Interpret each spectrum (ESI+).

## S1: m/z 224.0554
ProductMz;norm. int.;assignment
108.0443;999;C6H6NO+ loss of C4H4O4
165.0546;392;C9H9O3+ loss of CHNO2
178.0496;338;C9H8NO3+ loss of CH2O2
178.0721;242;
206.0448;215;C10H8NO4+ loss of H2O
120.0807;185;
160.0392;109;C9H6NO2+ loss of CH2O2 + H2O
80.0496;89;C5H6N+ loss of C5H4O5
109.0477;69;
180.0655;63;C9H10NO3+ loss of CO2
121.0648;56;C8H9O+ loss of C2HNO4
93.0698;46;C7H9+ loss of C3HNO5
136.0393;44;C7H6NO2+ loss of C3H4O3
179.0530;41;
166.0592;41;
87.0442;38;
166.0863;31;
207.0482;30;
122.0961;30;
137.1068;30;
150.0549;29;
121.0283;29;
Assignment: Likely formula C10H9NO5 ([M+H]+, ion C10H10NO5+). Confidence 0.72. Retention 42 s.
Candidates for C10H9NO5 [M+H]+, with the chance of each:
  0.09 O=Cc1ccc2n1C(CC(=O)O)C(=O)OC2 (in silico)
  0.04 O=C1C=CC(=NC(CC(=O)O)C(=O)O)C=C1 (in silico)
  0.87 none of these

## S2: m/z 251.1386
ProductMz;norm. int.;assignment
147.0440;999;C9H7O2+ loss of C4H12N2O
146.0600;918;C9H8NO+ loss of C4H11NO2
251.1393;406;C13H19N2O3+ (precursor)
88.0393;247;C3H6NO2+ loss of C10H13NO
70.0654;173;C4H8N+ loss of C9H11NO3
86.0965;171;C5H12N+ loss of C8H7NO3
233.1284;166;C13H17N2O2+ loss of H2O
104.1069;160;C5H14NO+ loss of C8H5NO2
105.1022;115;C4H13N2O+ loss of C9H6O2
88.0758;105;C4H10NO+ loss of C9H9NO2
204.1018;103;C12H14NO2+ loss of CH5NO
72.0811;98;C4H10N+ loss of C9H9NO3
234.1108;97;
148.0476;91;
206.1176;72;C12H16NO2+ loss of CH3NO
84.0809;60;C5H10N+ loss of C8H9NO3
58.0656;58;C3H8N+ loss of C10H11NO3
112.0758;51;C6H10NO+ loss of C7H9NO2
120.0808;42;C8H10N+ loss of C5H9NO3
201.0068;42;
107.0489;39;
136.0616;37;
Assignment: Likely formula C13H18N2O3 ([M+H]+, ion C13H19N2O3+). Confidence 0.89. Retention 55 s.
Candidates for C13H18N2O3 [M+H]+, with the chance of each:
  0.32 1-Coumaroyl-2-hydroxyputrescine, NCCC(O)CNC(=O)C=Cc1ccc(O)cc1
  0.68 none of these

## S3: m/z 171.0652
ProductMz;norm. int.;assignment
111.0440;999;C6H7O2+ loss of C2H4O2
139.0388;420;C7H7O3+ loss of CH4O
171.0651;323;C8H11O4+ (precursor)
107.0491;108;C7H7O+ loss of CH2O2 + H2O
83.0492;86;C5H7O+ loss of C3H4O3
112.0472;71;
79.0544;51;C6H7+ loss of C2H4O4
89.0709;37;
153.0546;36;
152.0704;36;
140.0420;35;
65.0389;32;C5H5+ loss of C3H6O4
125.0597;32;
124.0756;30;
95.0491;27;C6H7O+ loss of C2H4O3
148.9770;26;
72.0446;24;
110.0601;24;
135.0439;24;
Assignment: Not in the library, but it fragments like 2,6-Dimethoxy-4-methylphenol (COc1cc(C)cc(OC)c1O) offset by +1.9793 = +O -CH2. (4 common, 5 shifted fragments) That gives C8H10O4 ([M+H]+). The scaffold is a hypothesis. Retention 49 s.

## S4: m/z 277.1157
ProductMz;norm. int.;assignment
277.1168;999;C14H17N2O4+ (precursor)
231.1127;571;C13H15N2O2+ loss of CH2O2
185.1073;237;C12H13N2+ loss of C2H4O4
86.0964;149;C5H12N+ loss of C9H5NO4
132.1018;114;
232.1160;104;
232.0633;90;
259.1059;67;
128.0812;63;
189.1241;60;
60.0448;58;C2H6NO+
218.0838;54;
70.0653;53;C4H8N+
145.0607;53;C5H9N2O3+ loss of C9H8O
117.0655;46;C4H9N2O2+ loss of C10H8O2
86.0601;44;C4H8NO+ loss of C10H9NO3
84.0808;42;C5H10N+ loss of C9H7NO4
146.0925;40;
120.0807;39;C8H10N+ loss of C6H7NO4
84.0441;36;C4H6NO+ loss of C10H11NO3
72.0808;35;C4H10N+
186.1102;33;
Assignment: Likely formula C14H16N2O4 ([M+H]+, ion C14H17N2O4+). Likely class: Carboxylic acids and derivatives. Confidence 0.93. Retention 47 s.

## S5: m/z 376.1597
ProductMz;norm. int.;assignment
179.0702;999;C10H11O3+ loss of C6H15NO6
147.0439;876;C9H7O2+
167.0702;476;C9H11O3+
214.1074;425;C10H16NO4+ loss of C6H10O5
86.0965;415;
360.1188;374;
85.0285;273;C4H5O2+
148.0473;272;
201.1232;212;
72.0811;201;
119.0492;187;C8H7O+
137.0596;157;C8H9O2+
135.0439;152;C8H7O2+
149.0598;125;C9H9O2+
70.0654;125;
145.0495;113;C6H9O4+
180.0736;111;
127.0389;109;C6H7O3+
293.1487;106;
341.1702;93;
97.0284;92;C5H5O2+
173.1282;81;
Assignment: Ion formula C16H26NO9+; adduct and structure open. Confidence 0.95. Retention 43 s.

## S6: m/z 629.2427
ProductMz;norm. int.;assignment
467.1882;999;C21H32NaO10+ loss of C6H10O5
629.2416;391;C27H42NaO15+ (precursor)
468.1936;260;
449.1812;33;
467.1208;32;
85.0285;29;
70.0655;27;
287.1252;25;
127.0389;21;
220.1173;21;
404.1490;21;
Assignment: Likely formula C27H42O15 ([M+Na]+, ion C27H42NaO15+). Confidence 0.93. Retention 45 s.

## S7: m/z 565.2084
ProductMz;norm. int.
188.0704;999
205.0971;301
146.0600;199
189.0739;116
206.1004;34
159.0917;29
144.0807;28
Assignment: No confident match or formula. Retention 58 s.

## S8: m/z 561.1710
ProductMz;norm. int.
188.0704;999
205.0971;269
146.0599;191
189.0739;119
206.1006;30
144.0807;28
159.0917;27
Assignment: No confident match or formula. Retention 56 s.

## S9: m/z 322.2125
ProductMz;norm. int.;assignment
177.0545;999;C10H9O3+ loss of C7H19N3
322.2120;838;C17H28N3O3+ (precursor)
145.0283;159;C9H5O2+ loss of C8H23N3O
248.1278;133;C14H18NO3+ loss of C3H10N2
305.1843;110;C17H25N2O3+ loss of NH3
72.0810;110;C4H10N+
178.0579;109;
146.1651;104;C7H20N3+ loss of C10H8O3
234.1122;91;C13H16NO3+ loss of C4H12N2
261.0840;91;
144.0807;81;C10H10N+ loss of C7H18N2O3
60.0561;78;
129.1385;69;C7H17N2+ loss of C10H11NO3
303.1328;67;
112.1121;65;C7H14N+
70.0654;42;C4H8N+
155.1180;40;
127.0865;38;
84.0809;27;
58.0656;27;
306.1885;25;
264.1340;22;
Assignment: Likely formula C17H27N3O3 ([M+H]+, ion C17H28N3O3+). Confidence 0.96. Retention 54 s.
Candidates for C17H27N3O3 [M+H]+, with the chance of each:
  0.30 COc1cc(C=CC(=O)NCCCCNCCCN)ccc1O
  0.07 COc1cc(C=CC(=O)NCCCNCCCCN)ccc1O (in silico)
  0.63 none of these

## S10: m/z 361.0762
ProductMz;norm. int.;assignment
151.0390;999;C8H7O3+
85.0285;165;C4H5O2+
127.0389;140;C6H7O3+
145.0496;102;C6H9O4+
152.0423;90;
86.0965;67;
97.0284;60;C5H5O2+
117.0368;57;
181.0503;39;
135.0474;37;
72.0811;32;
163.0595;27;
163.0426;25;
137.0597;24;
317.1205;24;
69.0338;23;
61.0110;21;
Assignment: Ion formula C13H14N4NaO7+; adduct and structure open. Another ion of the same compound would help confirm this. Confidence 0.98. Retention 53 s.

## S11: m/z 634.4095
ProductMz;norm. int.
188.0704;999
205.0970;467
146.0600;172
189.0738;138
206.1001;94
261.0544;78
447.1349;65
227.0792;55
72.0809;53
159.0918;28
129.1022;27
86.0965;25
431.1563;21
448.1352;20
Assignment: Not annotated. Retention 57 s.

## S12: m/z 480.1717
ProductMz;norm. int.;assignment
115.0389;999;C5H7O3+
169.0495;933;C8H9O4+
97.0284;701;C5H5O2+
133.0494;690;C5H9O4+
87.0441;450;C4H7O2+
69.0338;413;C4H5O+
85.0284;390;C4H5O2+
127.0388;183;C6H7O3+
70.0654;160;
150.0758;155;C5H12NO4+
145.0496;115;C6H9O4+
125.0596;111;C7H9O2+
319.1506;101;
151.0389;100;C8H7O3+
86.0965;98;
109.0284;78;C6H5O2+
136.0754;74;
447.3473;70;
72.0810;44;
170.0529;42;
57.0341;42;C3H5O+
84.0809;40;
Assignment: Likely formula C19H26O13 ([M+NH4]+, ion C19H30NO13+). Confidence 0.93. Retention 52 s.

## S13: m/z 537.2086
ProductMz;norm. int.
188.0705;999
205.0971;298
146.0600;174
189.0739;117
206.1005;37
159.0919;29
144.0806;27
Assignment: Unknown. Retention 56 s.

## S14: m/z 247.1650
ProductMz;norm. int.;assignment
86.0965;999;C5H12N+ loss of C6H11NO4
201.1230;536;C9H17N2O3+ loss of C2H6O
175.1440;487;C8H19N2O2+ loss of C3H4O2
132.1019;427;C6H14NO2+ loss of C5H9NO2
158.1176;396;C8H16NO2+ loss of C3H7NO2
247.1650;391;C11H23N2O4+ (precursor)
88.0393;290;C3H6NO2+ loss of C8H17NO2
185.1284;219;C9H17N2O2+ loss of C2H6O2
121.0647;209;C8H9O+ loss of C3H14N2O3
166.0865;205;C9H12NO2+ loss of C2H11NO2
70.0655;159;C4H8N+ loss of C7H15NO4
212.0915;156;
72.0811;135;C4H10N+ loss of C7H13NO4
126.0548;131;C6H8NO2+ loss of C5H15NO2
160.0758;116;
229.1547;116;C11H21N2O3+ loss of H2O
141.1021;115;C7H13N2O+ loss of C4H10O3
69.0702;108;C5H9+ loss of C6H14N2O4
157.1337;102;C8H17N2O+ loss of C3H6O3
70.0290;100;C3H4NO+ loss of C8H19NO3
84.0809;97;C5H10N+ loss of C6H13NO4
102.0548;92;C4H8NO2+ loss of C7H15NO2
Assignment: Likely formula C11H22N2O4 ([M+H]+, ion C11H23N2O4+). Likely class: Carboxylic acids and derivatives. Confidence 0.82. Retention 51 s.

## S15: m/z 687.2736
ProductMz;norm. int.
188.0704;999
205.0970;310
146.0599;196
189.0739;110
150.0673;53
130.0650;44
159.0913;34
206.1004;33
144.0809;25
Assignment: Not annotated. Retention 59 s.

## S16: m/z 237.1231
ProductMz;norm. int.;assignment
175.1229;999;C11H15N2+ loss of CH2O3
148.1119;830;C10H14N+ loss of C2H3NO3
192.1019;625;C11H14NO2+ loss of CH3NO
237.1217;464;C12H17N2O3+ (precursor)
72.0811;420;C4H10N+ loss of C8H7NO3
123.0916;400;C7H11N2+ loss of C5H6O3
84.0808;388;C5H10N+ loss of C7H7NO3
178.0726;386;C9H10N2O2+•
146.0963;314;C10H12N+ loss of C2H5NO3
192.0872;307;
192.0654;286;C10H10NO3+ loss of C2H7N
116.0707;248;C5H10NO2+ loss of C7H7NO
135.0917;236;C8H11N2+ loss of C4H6O3
179.0700;230;C10H11O3+ loss of C2H6N2
152.0705;209;C8H10NO2+ loss of C4H7NO
86.0965;207;C5H12N+ loss of C7H5NO3
129.1021;203;C6H13N2O+ loss of C6H4O2
220.1329;199;
70.0655;187;C4H8N+ loss of C8H9NO3
140.0818;180;
105.0337;179;C7H5O+ loss of C5H12N2O2
220.1462;165;
Assignment: Ion formula C12H17N2O3+; adduct and structure open. Confidence 0.95. Retention 49 s.

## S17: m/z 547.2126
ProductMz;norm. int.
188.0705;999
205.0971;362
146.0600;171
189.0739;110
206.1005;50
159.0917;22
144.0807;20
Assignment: Unknown. Retention 57 s.

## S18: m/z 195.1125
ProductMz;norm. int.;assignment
195.1125;999;C10H15N2O2+ (precursor)
70.0654;383;C4H8N+ loss of C6H7NO2
98.0600;108;C5H8NO+ loss of C5H7NO
176.1070;101;
135.0439;61;C8H7O2+ loss of C2H8N2
178.0858;55;C10H12NO2+ loss of NH3
150.0913;46;C9H12NO+ loss of CH3NO
81.0336;42;C5H5O+ loss of C5H10N2O
148.1120;39;
109.0284;37;C6H5O2+ loss of C4H10N2
108.0807;29;C7H10N+ loss of C3H5NO2
95.0603;29;C5H7N2+ loss of C5H8O2
178.0497;28;
121.0648;25;C8H9O+ loss of C2H6N2O
112.0869;22;
136.0755;21;C8H10NO+ loss of C2H5NO
137.0597;20;C8H9O2+ loss of C2H6N2
71.0687;19;
58.0656;19;C3H8N+ loss of C7H7NO2
168.1014;19;C9H14NO2+ loss of HCN
109.0761;18;C6H9N2+ loss of C4H6O2
152.0706;17;C8H10NO2+ loss of C2H5N
Assignment: Ion formula C10H15N2O2+; adduct and structure open. Confidence 0.96. Retention 48 s.

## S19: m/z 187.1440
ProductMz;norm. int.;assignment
145.1335;999;C7H17N2O+ loss of C2H2O
128.1069;884;C7H14NO+ (piece *CCCCCNC(C)=O)
86.0965;608;C5H12N+ loss of C4H7NO2
187.1438;296;C9H19N2O2+ (precursor)
114.0913;276;C6H12NO+ (piece *CCCCNC(C)=O)
131.1178;227;C6H15N2O+ loss of C3H4O
140.0705;176;
168.0654;160;
69.0702;97;C5H9+ loss of C4H10N2O2
72.0810;97;C4H10N+ loss of C5H9NO2
146.1372;87;
72.0446;84;C3H6NO+ loss of C6H13NO
129.1104;73;
60.0448;49;C2H6NO+ loss of C7H13NO
169.1334;40;C9H17N2O+ loss of H2O
87.0997;36;
97.0649;28;
70.0654;27;
163.9401;25;
126.0550;25;
169.0687;23;
100.0757;21;C5H10NO+ (piece *CCCNC(C)=O)
Assignment: N-(5-acetamidopentyl)acetamide, C9H18N2O2, [M+H]+, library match (level 2). SMILES CC(=O)NCCCCCNC(C)=O. Belongs to Organic acids and derivatives > Carboxylic acids and derivatives. Retention 46 s.

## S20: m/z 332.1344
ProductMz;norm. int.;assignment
85.0285;999;C4H5O2+
84.0809;999;
145.0495;514;C6H9O4+ loss of C8H13NO4
86.0965;509;
129.1022;363;
127.0389;345;C6H7O3+
332.1333;300;C14H22NO8+ (precursor)
107.0491;291;C7H7O+
97.0284;283;C5H5O2+
121.0284;267;C7H5O2+
72.0810;212;
153.0547;194;C8H9O3+ loss of C6H13NO5
169.0494;190;C8H9O4+ loss of C6H13NO4
180.0867;182;C6H14NO5+ loss of C8H8O3
287.1126;164;C13H19O7+ loss of CH3NO
159.0917;162;
185.1648;119;
69.0338;112;C4H5O+
151.0392;100;C8H7O3+ loss of C6H15NO5
130.0650;92;
70.0654;87;
121.0648;87;C8H9O+
Assignment: Ion formula C14H22NO8+; adduct and structure open. Confidence 1.00. Retention 43 s.

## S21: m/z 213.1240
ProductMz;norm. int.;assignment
213.1234;999;C10H17N2O3+ (precursor)
177.1022;552;C10H13N2O+ loss of 2 H2O
195.1128;385;C10H15N2O2+ loss of H2O
135.0916;384;C8H11N2+ loss of C2H6O3
149.1074;193;C9H13N2+ loss of CH2O2 + H2O
126.0549;192;C6H8NO2+ loss of C4H9NO
123.0915;131;C7H11N2+ loss of C3H6O3
168.0648;118;C8H10NO3+ loss of C2H7N
87.0441;115;C4H7O2+ loss of C6H10N2O
72.0811;89;C4H10N+ loss of C6H7NO3
70.0654;80;C4H8N+ loss of C6H9NO3
178.1056;78;
151.0866;52;C8H11N2O+ loss of C2H6O2
165.1022;47;C9H13N2O+ loss of CH4O2
98.0599;45;C5H8NO+ loss of C5H9NO2
167.0818;43;C8H11N2O2+ loss of C2H6O
86.0966;42;C5H12N+ loss of C5H5NO3
61.0288;42;C2H5O2+ loss of C8H12N2O
196.0967;41;C10H14NO3+ loss of NH3
140.0705;41;C7H10NO2+ loss of C3H7NO
159.0918;41;C10H11N2+ loss of 3 H2O
195.1495;40;
Assignment: Likely formula C10H16N2O3 ([M+H]+, ion C10H17N2O3+). Confidence 0.96. Retention 43 s.

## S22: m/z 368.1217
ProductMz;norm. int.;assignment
252.0724;999;C9H10N5O4+ loss of C5H8O3
191.0484;192;
229.0975;153;C13H13N2O2+ loss of CH5N3O5
136.0618;124;C5H6N5+
188.0706;121;C11H10NO2+ loss of C3H8N4O5
144.0657;110;C6H10NO3+
162.0776;108;C7H8N5+
70.0655;98;C4H8N+
239.0510;98;
84.0446;91;C4H6NO+
234.0624;86;C9H8N5O3+ loss of C5H10O4
122.0091;85;
207.1126;84;C11H15N2O2+ loss of C3H3N3O5
253.0751;84;
117.0546;80;C5H9O3+
126.0548;79;C6H8NO2+
146.0600;78;C9H8NO+
140.0700;77;C7H10NO2+
165.0545;66;C9H9O3+
192.0518;66;
331.1282;65;
136.0758;64;C8H10NO+
Assignment: Likely formula C14H17N5O7 ([M+H]+, ion C14H18N5O7+). Likely class: Purine nucleosides. Confidence 0.98. Retention 48 s.
Candidates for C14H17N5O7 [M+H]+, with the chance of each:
  0.20 O=C(O)CC(Nc1ncnc2c1ncn2C1CC(O)C(CO)O1)C(=O)O (in silico)
  0.80 none of these

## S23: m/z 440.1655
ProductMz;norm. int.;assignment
182.0812;999;C9H12NO3+
165.0547;897;C9H9O3+
136.0757;851;C8H10NO+
84.0445;353;C4H6NO+
311.1230;288;C14H19N2O6+ loss of C5H7NO3
130.0499;253;C5H8NO3+
202.0864;223;C12H12NO2+
139.0390;203;C7H7O3+
206.0671;180;C7H12NO6+
147.0442;151;C9H7O2+
70.0654;150;C4H8N+
178.0723;132;
248.0908;131;C13H14NO4+ loss of C6H12N2O5
118.0863;118;C5H12NO2+
123.0439;108;C7H7O2+
102.0551;102;C4H8NO2+
85.0286;99;C4H5O2+
166.0589;96;
183.0851;89;
119.0495;80;C8H7O+
294.0952;73;
241.0816;72;C10H13N2O5+ loss of C9H13NO4
Assignment: Likely formula C19H25N3O9 ([M+H]+, ion C19H26N3O9+). Likely class: Carboxylic acids and derivatives. Confidence 0.97. Retention 45 s.
Candidates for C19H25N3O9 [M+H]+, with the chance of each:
  0.15 NC(CCC(=O)NC(CCC(=O)NC(Cc1ccc(O)cc1)C(=O)O)C(=O)O)C(=O)O (in silico)
  0.03 NC(CCC(=O)NC(CCC(=O)O)C(=O)NC(Cc1ccc(O)cc1)C(=O)O)C(=O)O (in silico)
  0.82 none of these

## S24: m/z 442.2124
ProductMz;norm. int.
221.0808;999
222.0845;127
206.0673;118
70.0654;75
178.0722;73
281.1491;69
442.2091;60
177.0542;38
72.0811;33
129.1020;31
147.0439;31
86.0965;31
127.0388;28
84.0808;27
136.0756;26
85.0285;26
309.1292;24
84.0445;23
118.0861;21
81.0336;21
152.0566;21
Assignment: No annotation. Retention 51 s.

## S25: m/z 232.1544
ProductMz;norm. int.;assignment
85.0285;999;C4H5O2+ loss of C7H17NO2
232.1543;381;C11H22NO4+ (precursor)
173.0808;185;C8H13O4+ loss of C3H9N
60.0812;102;C3H10N+ loss of C8H12O4
86.0965;75;
74.0603;62;
86.0318;46;
Assignment: Lipid CAR 4:0 (C11H21NO4, [M+H]+), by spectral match. Retention 43 s.

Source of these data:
Organism or sample type: Mus musculus
Mass spectrometer: Q Exactive
Study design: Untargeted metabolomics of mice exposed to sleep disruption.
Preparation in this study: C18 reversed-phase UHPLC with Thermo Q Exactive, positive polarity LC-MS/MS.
Sample metadata: treatment: sleep disruption (group not specified); strain: C57BL/6N; method: C18 reversed-phase UHPLC, positive mode, Q Exactive
Project: ONR MouseStudy
Accession: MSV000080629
